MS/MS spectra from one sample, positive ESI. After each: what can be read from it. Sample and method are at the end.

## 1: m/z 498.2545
295.1017 0.12 (C11H19O9+)
145.0489 0.14 (C6H9O4+)
135.1166 0.81 (C10H15+)
133.0494 1.00 (C5H9O4+)
115.0391 0.85 (C5H7O3+)
107.0858 0.18 (C8H11+)
97.0288 0.26 (C5H5O2+)
93.0702 0.73 (C7H9+)
87.0445 0.23 (C4H7O2+)
85.0289 0.15 (C4H5O2+)
83.0859 0.36 (C6H11+)
81.0703 0.20 (C6H9+)
71.0496 0.16 (C4H7O+)
69.0341 0.13 (C4H5O+)
Identity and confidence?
Likely formula C21H36O12 ([M+NH4]+, ion C21H40NO12+). Confidence 0.97. Eluted at 4.4 min.

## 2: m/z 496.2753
337.3098 0.09
309.1168 0.07 (C12H21O9+)
175.0605 0.11 (C7H11O5+)
157.0499 0.09 (C7H9O4+)
153.1269 0.28 (C10H17O+)
147.0650 0.60 (C6H11O4+)
145.0503 0.10 (C6H9O4+)
135.1176 0.07 (C10H15+)
129.0544 1.00 (C6H9O3+)
127.0393 0.08 (C6H7O3+)
111.0445 0.09 (C6H7O2+)
85.0288 0.95 (C4H5O2+)
83.0497 0.07 (C5H7O+)
71.0496 0.26 (C4H7O+)
Identity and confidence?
Likely formula C22H38O11 ([M+NH4]+, ion C22H42NO11+). Confidence 0.97. Eluted at 4.4 min.

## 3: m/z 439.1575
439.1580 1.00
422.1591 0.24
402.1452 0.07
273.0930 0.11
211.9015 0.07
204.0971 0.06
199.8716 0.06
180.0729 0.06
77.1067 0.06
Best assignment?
No annotation. Eluted at 3.6 min.

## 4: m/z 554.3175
213.1845 0.59 (C13H25O2+)
195.1740 0.27 (C13H23O+)
177.1635 1.00 (C13H21+)
163.0598 0.05 (C6H11O5+)
145.0492 0.09 (C6H9O4+)
121.1012 0.05 (C9H13+)
107.0857 0.04 (C8H11+)
85.0285 0.05 (C4H5O2+)
What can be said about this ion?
Likely formula C25H44O12 ([M+NH4]+, ion C25H48NO12+). Confidence 0.99. Eluted at 4.0 min.

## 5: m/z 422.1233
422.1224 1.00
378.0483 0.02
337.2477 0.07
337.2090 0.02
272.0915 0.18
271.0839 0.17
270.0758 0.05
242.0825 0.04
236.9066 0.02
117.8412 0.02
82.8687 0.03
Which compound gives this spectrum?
Not annotated. Eluted at 3.8 min.

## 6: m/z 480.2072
337.4056 0.13
337.3644 0.08
247.0963 0.11 (C14H15O4+)
179.0702 0.12 (C10H11O3+)
164.0921 0.11 (C6H14NO4+)
147.0653 0.32 (C6H11O4+)
137.0597 0.17 (C8H9O2+)
129.0545 0.90 (C6H9O3+)
127.0393 0.07 (C6H7O3+)
111.0446 0.07 (C6H7O2+)
85.0288 1.00 (C4H5O2+)
83.0499 0.10 (C5H7O+)
71.0497 0.54 (C4H7O+)
69.0343 0.07 (C4H5O+)
What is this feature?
Likely formula C20H30O12 ([M+NH4]+, ion C20H34NO12+). Likely class: Organooxygen compounds. Confidence 0.95. Eluted at 3.1 min.
Structure candidates for C20H30O12 [M+NH4]+, most likely first: COc1ccc(OC2OC(COC3OC(C)C(O)C(O)C3O)C(O)C(O)C2O)cc1OC 0.11; COc1ccc(OC2OC(CO)C(O)C(O)C2OC2OC(C)C(O)C(O)C2O)cc1OC (in silico) 0.07; COc1ccc(OC2OC(COC3OC(C)C(O)C(O)C3O)C(O)C(O)C2O)c(OC)c1 (in silico) 0.03; other 0.79

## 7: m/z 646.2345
622.6464 0.05
534.3692 0.05
337.2915 0.07
337.2531 0.09 (C24H33O+)
304.1175 0.91 (C16H18NO5+)
287.0910 1.00 (C16H15O5+)
251.8189 0.05
230.1869 0.05
226.9971 0.05
215.7935 0.05
151.0395 0.05 (C8H7O3+)
137.0596 0.85 (C8H9O2+)
What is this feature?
Tentative composition C28H40NO16+. Confidence 0.73. Eluted at 2.0 min.

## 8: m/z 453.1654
453.1659 1.00 (C24H25N2O7+ (precursor))
436.1371 0.28 (C24H22NO7+ loss of NH3)
435.1547 0.73 (C24H23N2O6+ loss of H2O)
418.1295 0.11 (C24H20NO6+ loss of H2O + NH3)
406.1278 0.59 (C23H20NO6+ loss of CH5NO)
302.1020 0.18 (C16H16NO5+)
284.0908 0.16 (C16H14NO4+)
274.1164 0.12 (C11H18N2O6+•)
272.0914 0.11 (C15H14NO4+)
270.0736 0.13 (C12H14O7+•)
188.0710 0.13 (C11H10NO2+)
152.0704 0.23 (C8H10NO2+)
150.0555 0.10 (C8H8NO2+)
137.0595 0.17 (C8H9O2+)
Identity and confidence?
Tentative composition C24H25N2O7+. Confidence 0.59. Eluted at 1.9 min.

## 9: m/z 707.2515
707.2508 1.00 (C32H44NaO16+ (precursor))
561.2735 0.01
561.1944 0.25 (C26H34NaO12+)
527.1856 0.02
522.7975 0.02
355.6979 0.02
353.3550 0.02
349.1257 0.17 (C16H22NaO7+)
214.1150 0.02
203.0520 0.03 (C6H12NaO6+)
202.0602 0.08 (C10H11NaO3+•)
201.0364 0.02 (C6H10NaO6+)
185.0572 0.02 (C10H10NaO2+)
83.0114 0.02
What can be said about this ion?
Likely formula C32H44O16 ([M+Na]+, ion C32H44NaO16+). Confidence 0.98. Eluted at 3.9 min.

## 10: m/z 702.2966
341.1380 0.16 (C20H21O5+)
311.1272 0.43 (C19H19O4+)
309.1122 0.23 (C19H17O4+)
187.0750 0.21 (C12H11O2+)
179.0700 0.52 (C10H11O3+)
175.0752 0.42 (C11H11O2+)
163.0751 0.93 (C10H11O2+)
161.0595 0.69 (C10H9O2+)
151.0752 0.25 (C9H11O2+)
147.0441 0.17 (C9H7O2+)
137.0595 1.00 (C8H9O2+)
131.0490 0.56 (C9H7O+)
119.0491 0.14 (C8H7O+)
75.0447 0.19 (C3H7O2+)
Identity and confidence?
Likely formula C32H44O16 ([M+NH4]+, ion C32H48NO16+). Confidence 0.95. Eluted at 3.9 min.

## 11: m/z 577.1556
559.1429 0.13 (C27H27O13+ loss of H2O)
541.1309 0.09
481.1113 0.07 (C25H21O10+ loss of C2H8O4)
415.1019 0.08 (C21H19O9+)
409.0923 0.07 (C22H17O8+)
397.0910 0.06 (C21H17O8+)
379.0818 0.10 (C21H15O7+)
337.0707 0.20 (C19H13O6+)
313.0702 1.00 (C17H13O6+)
295.0593 0.18 (C17H11O5+)
271.0603 0.06 (C15H11O5+)
145.0490 0.05 (C6H9O4+)
103.0392 0.07 (C4H7O3+)
85.0289 0.05 (C4H5O2+)
Which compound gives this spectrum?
Ion formula C27H29O14+; adduct and structure open. Confidence 1.00. Eluted at 4.7 min.

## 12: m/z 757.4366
595.3826 0.15 (C33H55O9+)
451.2681 0.83 (C25H39O7+)
415.3195 0.07 (C27H43O3+)
415.2471 0.08 (C25H35O5+)
289.2157 0.49 (C19H29O2+)
271.2050 1.00 (C19H27O+)
253.1946 0.57 (C19H25+)
167.1062 0.07 (C10H15O2+)
147.1166 0.17 (C11H15+)
145.0493 0.07 (C6H9O4+)
143.0852 0.06 (C11H11+)
115.0754 0.14 (C6H11O2+)
109.0650 0.07 (C7H9O+)
85.0288 0.15 (C4H5O2+)
Which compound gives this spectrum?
Likely formula C39H64O14 ([M+H]+, ion C39H65O14+). Likely class: Steroids and steroid derivatives. Confidence 0.96. Eluted at 4.6 min.

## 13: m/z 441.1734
441.1711 1.00 (C19H30NaO10+ (precursor))
423.1614 0.11 (C19H28NaO9+ loss of H2O)
397.1826 0.48 (C18H30NaO8+ loss of CO2)
379.1703 0.04
355.1703 0.05
289.0526 0.35 (C9H14NaO9+)
287.0368 0.27 (C9H12NaO9+)
287.0079 0.02
271.0428 0.02 (C9H12NaO8+)
245.0621 0.04 (C8H14NaO7+)
243.0468 0.06 (C8H12NaO7+)
193.1194 0.06 (C10H18NaO2+)
Identity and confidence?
Likely formula C19H30O10 ([M+Na]+, ion C19H30NaO10+). Confidence 0.98. Eluted at 4.7 min.
Structure candidates for C19H30O10 [M+Na]+, most likely first: CC(C)C1=CC(OC2OC(COC(=O)CC(=O)O)C(O)C(O)C2O)C(C)(O)CC1 0.17; C=CC(C)(O)CCC=C(C)COC1OC(COC(=O)CC(=O)O)C(O)C(O)C1O (in silico) 0.05; other 0.78

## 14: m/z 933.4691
771.4171 0.34 (C39H63O15+)
753.4062 0.31 (C39H61O14+)
735.3928 0.21 (C39H59O13+)
447.3100 1.00 (C27H43O5+)
429.2996 0.66 (C27H41O4+)
411.2885 0.40 (C27H39O3+)
333.2424 0.52 (C21H33O3+)
315.2313 0.74 (C21H31O2+)
297.2202 0.27 (C21H29O+)
145.0493 0.40 (C6H9O4+)
127.0390 0.28 (C6H7O3+)
115.0755 0.21 (C6H11O2+)
97.0286 0.27 (C5H5O2+)
85.0288 0.59 (C4H5O2+)
Identity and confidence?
Likely formula C45H72O20 ([M+H]+, ion C45H73O20+). Likely class: Steroids and steroid derivatives. Confidence 0.93. Eluted at 4.2 min.

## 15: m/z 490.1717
490.1681 0.38 (C24H28NO10+ (precursor))
473.1436 0.27 (C24H25O10+ loss of NH3)
299.0915 0.18 (C17H15O5+)
298.1070 0.79 (C17H16NO4+)
281.0804 1.00 (C17H13O4+)
280.0966 0.51 (C17H14NO3+)
270.1122 0.05 (C16H16NO3+)
269.0804 0.24 (C16H13O4+)
263.0699 0.08 (C17H11O3+)
253.0858 0.19 (C16H13O3+)
235.0753 0.05 (C16H11O2+)
164.0702 0.10 (C9H10NO2+)
152.0700 0.07 (C8H10NO2+)
143.0489 0.08 (C10H7O+)
Annotation?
Ion formula C24H28NO10+; adduct and structure open. Confidence 0.94. Eluted at 1.9 min.

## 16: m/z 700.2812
311.1263 0.27 (C19H19O4+)
309.1111 0.19 (C19H17O4+)
205.0856 0.31 (C12H13O3+)
193.0859 0.12 (C11H13O3+)
187.0750 0.16 (C12H11O2+)
179.0699 0.42 (C10H11O3+)
175.0751 0.35 (C11H11O2+)
163.0752 0.50 (C10H11O2+)
161.0595 0.62 (C10H9O2+)
151.0753 0.29 (C9H11O2+)
147.0433 0.14 (C9H7O2+)
137.0595 1.00 (C8H9O2+)
131.0488 0.31 (C9H7O+)
119.0490 0.14 (C8H7O+)
What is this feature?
Likely formula C32H42O16 ([M+NH4]+, ion C32H46NO16+). Confidence 0.96. Eluted at 4.4 min.

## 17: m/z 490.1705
490.1716 0.14 (C24H28NO10+ (precursor))
473.1441 0.28 (C24H25O10+ loss of NH3)
299.0911 0.17 (C17H15O5+)
298.1069 0.39 (C17H16NO4+)
281.0803 1.00 (C17H13O4+)
263.0696 0.06 (C17H11O3+)
152.0704 0.07 (C8H10NO2+)
147.0437 0.05 (C9H7O2+)
143.0489 0.09 (C10H7O+)
Best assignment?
Ion formula C24H28NO10+; adduct and structure open. Confidence 0.94. Eluted at 3.6 min.

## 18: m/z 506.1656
506.1647 0.56 (C24H28NO11+ (precursor))
315.0854 0.11 (C17H15O6+)
314.1017 0.96 (C17H16NO5+)
297.0754 1.00 (C17H13O5+)
296.0914 0.34 (C17H14NO4+)
285.0756 0.15 (C16H13O5+)
279.0649 0.35 (C17H11O4+)
269.0806 0.22 (C16H13O4+)
251.0708 0.09 (C16H11O3+)
178.0860 0.09 (C10H12NO2+)
164.0699 0.07 (C9H10NO2+)
163.0387 0.17 (C9H7O3+)
152.0704 0.10 (C8H10NO2+)
123.0441 0.06 (C7H7O2+)
What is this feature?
Tentative composition C24H28NO11+. Confidence 0.78. Eluted at 1.9 min.

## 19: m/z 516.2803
516.2795 0.18 (C25H42NO10+ (precursor))
354.2268 1.00 (C19H32NO5+)
308.2214 0.12 (C18H30NO3+)
292.2266 0.09 (C18H30NO2+)
What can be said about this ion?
Ion formula C25H42NO10+; adduct and structure open. Confidence 0.98. Eluted at 4.6 min.

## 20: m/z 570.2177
355.1163 0.18
343.1162 0.20 (C19H19O6+)
337.1074 0.12
325.1051 0.32
323.0901 0.38
219.1004 0.10
219.0643 0.49 (C12H11O4+)
179.0703 0.17 (C10H11O3+)
163.0751 0.18 (C10H11O2+)
162.0671 0.50 (C10H10O2+•)
161.0596 0.44 (C10H9O2+)
149.0601 0.08 (C9H9O2+)
147.0437 0.16 (C9H7O2+)
137.0594 1.00 (C8H9O2+)
Which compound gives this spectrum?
Likely formula C26H32O13 ([M+NH4]+, ion C26H36NO13+). Confidence 0.94. Eluted at 4.1 min.
Structure candidates for C26H32O13 [M+NH4]+, most likely first: COc1cc(C=CC(=O)O)ccc1OC(CO)C(O)c1ccc(OC2OC(CO)C(O)C(O)C2O)c(OC)c1 0.08; COc1cc(C(OC2OC(CO)C(O)C(O)C2O)C(CO)Oc2ccc(C=CC(=O)O)cc2OC)ccc1O (in silico) 0.05; other 0.87

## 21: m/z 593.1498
575.1389 0.08 (C27H27O14+ loss of H2O)
557.1279 0.06 (C27H25O13+ loss of 2 H2O)
431.0963 0.09 (C21H19O10+)
413.0862 0.08 (C21H17O9+)
395.0753 0.34 (C21H15O8+)
377.0645 0.07
353.0648 0.22 (C19H13O7+)
329.0649 1.00 (C17H13O7+)
311.0544 0.17 (C17H11O6+)
299.0544 0.11 (C16H11O6+)
287.0545 0.06 (C15H11O6+)
127.0390 0.05 (C6H7O3+)
103.0392 0.07 (C4H7O3+)
85.0288 0.05 (C4H5O2+)
What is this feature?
Ion formula C27H29O15+; adduct and structure open. Likely class: Flavonoids. Confidence 1.00. Eluted at 4.5 min.

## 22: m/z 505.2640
211.1688 0.08 (C13H23O2+)
193.1584 0.12 (C13H21O+)
175.1479 1.00 (C13H19+)
133.1010 0.17 (C10H13+)
133.0495 0.11 (C5H9O4+)
119.0855 0.16 (C9H11+)
115.0390 0.14 (C5H7O3+)
97.0287 0.06 (C5H5O2+)
87.0445 0.06 (C4H7O2+)
Identity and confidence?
Ion formula C24H41O11+; adduct and structure open. Confidence 0.98. Eluted at 4.3 min.

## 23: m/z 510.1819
337.1954 0.04
168.0653 1.00 (C8H10NO3+)
150.0546 0.21 (C8H8NO2+)
132.0442 0.12 (C8H6NO+)
Which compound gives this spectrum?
Ion formula C20H32NO14+; adduct and structure open. Likely class: Organooxygen compounds. Confidence 0.90. Eluted at 1.9 min.
Structure candidates for C20H31NO14 [M+H]+, most likely first: Dide-O-methyl-4-O-glucopyranosylsimmondsin, N#CC=C1C(OC2OC(CO)C(O)C(O)C2O)CC(OC2OC(CO)C(O)C(O)C2O)C(O)C1O 0.25; N#CC=C1C(OC2OC(CO)C(O)C(O)C2O)CC(O)C(OC2OC(CO)C(O)C(O)C2O)C1O 0.10; other 0.65

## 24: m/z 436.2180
231.0495 0.35 (C9H11O7+)
159.0289 0.18 (C6H7O5+)
153.1272 0.11 (C10H17O+)
145.0494 0.67 (C6H9O4+)
135.1167 0.64 (C10H15+)
127.0389 1.00 (C6H7O3+)
109.0285 0.21 (C6H5O2+)
107.0857 0.59 (C8H11+)
105.0184 0.88 (C3H5O4+)
97.0287 0.34 (C5H5O2+)
95.0860 0.17 (C7H11+)
93.0702 0.42 (C7H9+)
87.0080 0.14 (C3H3O3+)
85.0289 0.70 (C4H5O2+)
Which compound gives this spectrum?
Likely formula C19H30O10 ([M+NH4]+, ion C19H34NO10+). Confidence 0.98. Eluted at 4.6 min.
Structure candidates for C19H30O10 [M+NH4]+, most likely first: CC(C)C1=CC(OC2OC(COC(=O)CC(=O)O)C(O)C(O)C2O)C(C)(O)CC1 0.11; CC(C)C1=C(OC2OC(COC(=O)CC(=O)O)C(O)C(O)C2O)CC(C)(O)CC1 0.04; other 0.85

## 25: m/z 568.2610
345.0800 0.34
341.1370 0.49
231.0497 0.40 (C9H11O7+)
167.0702 0.52 (C9H11O3+)
145.0495 0.54 (C6H9O4+)
135.1167 0.95 (C10H15+)
127.0389 1.00 (C6H7O3+)
115.0391 0.47 (C5H7O3+)
109.0286 0.28 (C6H5O2+)
107.0858 0.80 (C8H11+)
105.0184 0.87 (C3H5O4+)
97.0288 0.61 (C5H5O2+)
93.0703 0.65 (C7H9+)
85.0288 0.64 (C4H5O2+)
Best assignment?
Likely formula C24H38O14 ([M+NH4]+, ion C24H42NO14+). Confidence 0.99. Eluted at 4.6 min.

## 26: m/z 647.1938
647.1921 1.00 (C29H36NaO15+ (precursor))
603.2997 0.04
603.2034 0.75 (C28H36NaO13+ loss of CO2)
603.1107 0.04
561.1914 0.15
399.1401 0.07 (C20H24NaO7+)
381.1306 0.05 (C20H22NaO6+)
351.1168 0.03 (C28H15+)
289.0522 0.50 (C9H14NaO9+)
271.0410 0.05
245.0630 0.14 (C8H14NaO7+)
227.0520 0.04 (C8H12NaO6+)
203.0522 0.03 (C6H12NaO6+)
202.0594 0.16 (C10H11NaO3+•)
Identity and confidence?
Likely formula C29H36O15 ([M+Na]+, ion C29H36NaO15+). Confidence 0.99. Eluted at 4.3 min.
Structure candidates for C29H36O15 [M+Na]+, most likely first: COc1cc(C(OC2OC(COC(=O)CC(=O)O)C(O)C(O)C2O)C(CO)Oc2ccc(C=CCO)cc2OC)ccc1O (in silico) 0.17; other 0.83

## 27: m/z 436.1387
436.1385 1.00 (C24H22NO7+ (precursor))
380.0355 0.01
337.3480 0.01
337.3135 0.01
337.2811 0.01
280.9789 0.01
270.0753 0.16 (C15H12NO4+)
206.1169 0.03 (C12H16NO2+)
167.0701 0.12 (C9H11O3+)
153.0769 0.01
135.0440 0.11 (C8H7O2+)
134.1273 0.01
124.0667 0.01
107.0494 0.03 (C7H7O+)
Which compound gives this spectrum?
Ion formula C24H22NO7+; adduct and structure open. Another ion of the same compound would help confirm this. Confidence 0.95. Eluted at 4.2 min.

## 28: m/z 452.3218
452.3210 0.61 (C22H46NO8+ (precursor))
290.2683 1.00 (C16H36NO3+)
272.2579 0.35 (C16H34NO2+)
254.2470 0.07 (C16H32NO+)
85.0287 0.08 (C4H5O2+)
Which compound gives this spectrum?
Tentative composition C22H46NO8+. Confidence 0.83. Eluted at 4.5 min.

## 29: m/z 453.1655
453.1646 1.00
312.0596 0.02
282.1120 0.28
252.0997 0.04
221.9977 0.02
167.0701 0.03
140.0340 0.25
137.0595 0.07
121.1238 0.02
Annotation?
Unknown. Eluted at 4.2 min.

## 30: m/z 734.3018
327.1221 0.76 (C19H19O5+)
321.1117 0.29 (C20H17O4+)
311.1276 0.20 (C19H19O4+)
309.1114 1.00 (C19H17O4+)
297.1115 0.16 (C18H17O4+)
285.1123 0.14 (C17H17O4+)
277.0855 0.13 (C18H13O3+)
217.0856 0.36 (C13H13O3+)
205.0854 0.17 (C12H13O3+)
199.0749 0.27 (C13H11O2+)
187.0749 0.77 (C12H11O2+)
175.0756 0.22 (C11H11O2+)
161.0593 0.23 (C10H9O2+)
137.0596 0.64 (C8H9O2+)
Annotation?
Likely formula C36H44O15 ([M+NH4]+, ion C36H48NO15+). Confidence 0.99. Eluted at 4.5 min.

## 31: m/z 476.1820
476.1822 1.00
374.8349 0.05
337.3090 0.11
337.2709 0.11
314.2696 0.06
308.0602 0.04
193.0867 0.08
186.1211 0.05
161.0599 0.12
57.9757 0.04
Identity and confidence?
Not annotated. Eluted at 3.7 min.

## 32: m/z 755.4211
755.4185 0.16 (C39H63O14+ (precursor))
593.3677 0.31 (C33H53O9+)
449.2528 0.39 (C25H37O7+)
413.3041 0.10 (C27H41O3+)
395.2933 0.08 (C27H39O2+)
287.2000 0.32 (C19H27O2+)
281.2257 0.05 (C21H29+)
269.1895 1.00 (C19H25O+)
251.1790 0.34 (C19H23+)
241.1949 0.05 (C18H25+)
167.1066 0.05 (C10H15O2+)
115.0754 0.06 (C6H11O2+)
What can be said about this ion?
Ion formula C39H63O14+; adduct and structure open. Confidence 0.99. Eluted at 4.6 min.

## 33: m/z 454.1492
437.1218 0.13 (C24H21O8+ loss of NH3)
436.1383 0.09 (C24H22NO7+ loss of H2O)
419.1125 0.23 (C24H19O7+ loss of H2O + NH3)
301.0701 0.18 (C16H13O6+)
287.0894 0.11
283.0594 0.21 (C16H11O5+)
269.0797 0.05 (C16H13O4+)
255.0646 0.11 (C15H11O4+)
177.0545 0.08 (C10H9O3+)
151.0388 1.00 (C8H7O3+)
137.0596 0.91 (C8H9O2+)
133.0283 0.08 (C8H5O2+)
123.0441 0.30 (C7H7O2+)
What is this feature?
Ion formula C24H24NO8+; adduct and structure open. Confidence 0.99. Eluted at 4.3 min.

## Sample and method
Species: Monstera deliciosa
Instrument: Orbitrap Fusion
Material: stem
Setting: botanical garden, adult live plants
Study: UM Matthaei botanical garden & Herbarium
